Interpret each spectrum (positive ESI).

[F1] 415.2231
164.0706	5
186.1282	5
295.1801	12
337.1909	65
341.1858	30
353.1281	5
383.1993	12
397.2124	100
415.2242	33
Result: Likely formula C23H30N2O5 ([M+H]+, ion C23H31N2O5+). tR 286 s.
Structure candidates for C23H30N2O5 [M+H]+, most likely first: 19(S)-Hydroxyconopharyngine, COC(=O)C12CC3CC(C(C)O)C1N(CCc1c2[nH]c2cc(OC)c(OC)cc12)C3 0.17 | 3-hydroxy-conopharyngine, CCC1CC2CC3(C(=O)OC)c4[nH]c5cc(OC)c(OC)cc5c4CCN(C2O)C13 0.03 | something else 0.80
Peak formulas, by exact mass: m/z 415.2242 C23H31N2O5+ precursor | m/z 397.2124 C23H29N2O4+ (loss of H2O) | m/z 341.1858 C20H25N2O3+ (loss of C3H6O2) | m/z 337.1909 C21H25N2O2+ (loss of C2H6O3) | m/z 295.1801 C19H23N2O+ | m/z 186.1282 C13H16N+ | m/z 164.0706 C9H10NO2+

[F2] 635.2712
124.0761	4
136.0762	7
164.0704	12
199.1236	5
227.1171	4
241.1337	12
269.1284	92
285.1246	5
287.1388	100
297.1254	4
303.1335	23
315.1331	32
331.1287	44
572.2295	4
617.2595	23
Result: Likely formula C33H38N4O9 ([M+H]+, ion C33H39N4O9+). tR 286 s.
Peak formulas, by exact mass: m/z 617.2595 C33H37N4O8+ (loss of H2O) | m/z 331.1287 C17H19N2O5+ | m/z 315.1331 C17H19N2O4+ | m/z 303.1335 C16H19N2O4+ | m/z 287.1388 C16H19N2O3+ | m/z 269.1284 C16H17N2O2+ | m/z 241.1337 C15H17N2O+ | m/z 227.1171 C14H15N2O+ | m/z 199.1236 C13H15N2+ | m/z 164.0704 C9H10NO2+ | m/z 136.0762 C8H10NO+ | m/z 124.0761 C7H10NO+

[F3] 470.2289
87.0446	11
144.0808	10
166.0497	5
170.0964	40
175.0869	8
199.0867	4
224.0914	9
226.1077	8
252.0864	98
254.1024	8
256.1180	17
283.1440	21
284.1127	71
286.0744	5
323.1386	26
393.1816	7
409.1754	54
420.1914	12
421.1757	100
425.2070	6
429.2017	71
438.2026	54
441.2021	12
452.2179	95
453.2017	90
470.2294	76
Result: Ion formula C25H32N3O6+; adduct and structure open. tR 287 s.
Peak formulas, by exact mass: m/z 470.2294 C25H32N3O6+ precursor | m/z 453.2017 C25H29N2O6+ (loss of NH3) | m/z 452.2179 C25H30N3O5+ (loss of H2O) | m/z 441.2021 C24H29N2O6+ (loss of CH3N) | m/z 438.2026 C24H28N3O5+ (loss of CH4O) | m/z 429.2017 C23H29N2O6+ (loss of C2H3N) | m/z 425.2070 C24H29N2O5+ (loss of CH3NO) | m/z 421.1757 C24H25N2O5+ (loss of CH7NO) | m/z 420.1914 C24H26N3O4+ (loss of CH6O2) | m/z 409.1754 C23H25N2O5+ (loss of C2H7NO) | m/z 393.1816 C23H25N2O4+ (loss of C2H7NO2) | m/z 323.1386 C19H19N2O3+ | m/z 284.1127 C13H18NO6+ | m/z 283.1440 C17H19N2O2+ | m/z 256.1180 C12H18NO5+ | m/z 254.1024 C12H16NO5+ | m/z 252.0864 C12H14NO5+ | m/z 226.1077 C11H16NO4+ | m/z 224.0914 C11H14NO4+ | m/z 199.0867 C12H11N2O+ | m/z 175.0869 C10H11N2O+ | m/z 170.0964 C12H12N+ | m/z 166.0497 C8H8NO3+ | m/z 144.0808 C10H10N+ | m/z 87.0446 C4H7O2+

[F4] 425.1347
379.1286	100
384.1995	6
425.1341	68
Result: Likely formula C22H20N2O7 ([M+H]+, ion C22H21N2O7+). tR 288 s.
Structure candidates for C22H20N2O7 [M+H]+, most likely first: Adifoline, COC(=O)C1=COC(O)C2C1Cc1nc(C(=O)O)cc3c4cc(O)ccc4n(c13)C2C 0.12 | something else 0.88
Peak formulas, by exact mass: m/z 425.1341 C22H21N2O7+ precursor | m/z 379.1286 C21H19N2O5+ (loss of CH2O2)

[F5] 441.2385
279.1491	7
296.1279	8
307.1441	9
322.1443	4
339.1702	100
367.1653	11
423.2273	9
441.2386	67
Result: Ion formula C25H33N2O5+; adduct and structure open. tR 290 s.
Peak formulas, by exact mass: m/z 441.2386 C25H33N2O5+ precursor | m/z 423.2273 C25H31N2O4+ (loss of H2O) | m/z 367.1653 C21H23N2O4+ (loss of C4H10O) | m/z 339.1702 C20H23N2O3+ | m/z 322.1443 C20H20NO3+ | m/z 307.1441 C19H19N2O2+ | m/z 296.1279 C18H18NO3+ | m/z 279.1491 C18H19N2O+

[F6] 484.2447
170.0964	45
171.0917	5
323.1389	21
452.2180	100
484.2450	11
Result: Likely formula C26H33N3O6 ([M+H]+, ion C26H34N3O6+). tR 295 s.
Peak formulas, by exact mass: m/z 484.2450 C26H34N3O6+ precursor | m/z 452.2180 C25H30N3O5+ (loss of CH4O) | m/z 323.1389 C19H19N2O3+ | m/z 171.0917 C11H11N2+ | m/z 170.0964 C12H12N+

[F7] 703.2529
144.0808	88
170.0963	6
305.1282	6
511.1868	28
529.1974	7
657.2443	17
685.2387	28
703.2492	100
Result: Best formula C34H39FN2O13 as [M+H]+; not identified further. tR 299 s.
Peak formulas, by exact mass: m/z 703.2492 C34H40FN2O13+ precursor | m/z 685.2387 C34H38FN2O12+ (loss of H2O) | m/z 657.2443 C33H38FN2O11+ (loss of CH2O2) | m/z 529.1974 C27H30FN2O8+ | m/z 511.1868 C27H28FN2O7+ | m/z 305.1282 C19H17N2O2+ | m/z 170.0963 C12H12N+ | m/z 144.0808 C10H10N+

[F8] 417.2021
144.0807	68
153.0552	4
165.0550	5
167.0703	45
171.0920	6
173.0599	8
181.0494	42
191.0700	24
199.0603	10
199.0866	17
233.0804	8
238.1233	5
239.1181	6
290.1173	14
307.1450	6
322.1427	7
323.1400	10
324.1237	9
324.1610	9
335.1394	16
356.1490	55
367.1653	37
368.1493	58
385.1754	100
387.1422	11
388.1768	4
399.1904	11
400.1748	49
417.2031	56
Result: Likely formula C22H28N2O6 ([M+H]+, ion C22H29N2O6+). tR 304 s.
Peak formulas, by exact mass: m/z 417.2031 C22H29N2O6+ precursor | m/z 400.1748 C22H26NO6+ (loss of NH3) | m/z 388.1768 C21H26NO6+ (loss of CH3N) | m/z 385.1754 C21H25N2O5+ (loss of CH4O) | m/z 368.1493 C21H22NO5+ (loss of CH7NO) | m/z 367.1653 C21H23N2O4+ (loss of CH6O2) | m/z 356.1490 C20H22NO5+ (loss of C2H7NO) | m/z 335.1394 C20H19N2O3+ (loss of C2H10O3) | m/z 324.1237 C19H18NO4+ (loss of C3H11NO2) | m/z 323.1400 C19H19N2O3+ (loss of C3H10O3) | m/z 307.1450 C19H19N2O2+ | m/z 290.1173 C19H16NO2+ | m/z 239.1181 C15H15N2O+ | m/z 238.1233 C16H16NO+ | m/z 233.0804 C13H13O4+ | m/z 199.0866 C12H11N2O+ | m/z 199.0603 C9H11O5+ | m/z 191.0700 C11H11O3+ | m/z 181.0494 C9H9O4+ | m/z 173.0599 C11H9O2+ | m/z 171.0920 C11H11N2+ | m/z 167.0703 C9H11O3+ | m/z 165.0550 C9H9O3+ | m/z 153.0552 C8H9O3+ | m/z 144.0807 C10H10N+

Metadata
Organism: Phyla scaberrima
Acquired on: Orbitrap Fusion
Material: leaf
Setting: botanical garden, adult live plants
Dataset: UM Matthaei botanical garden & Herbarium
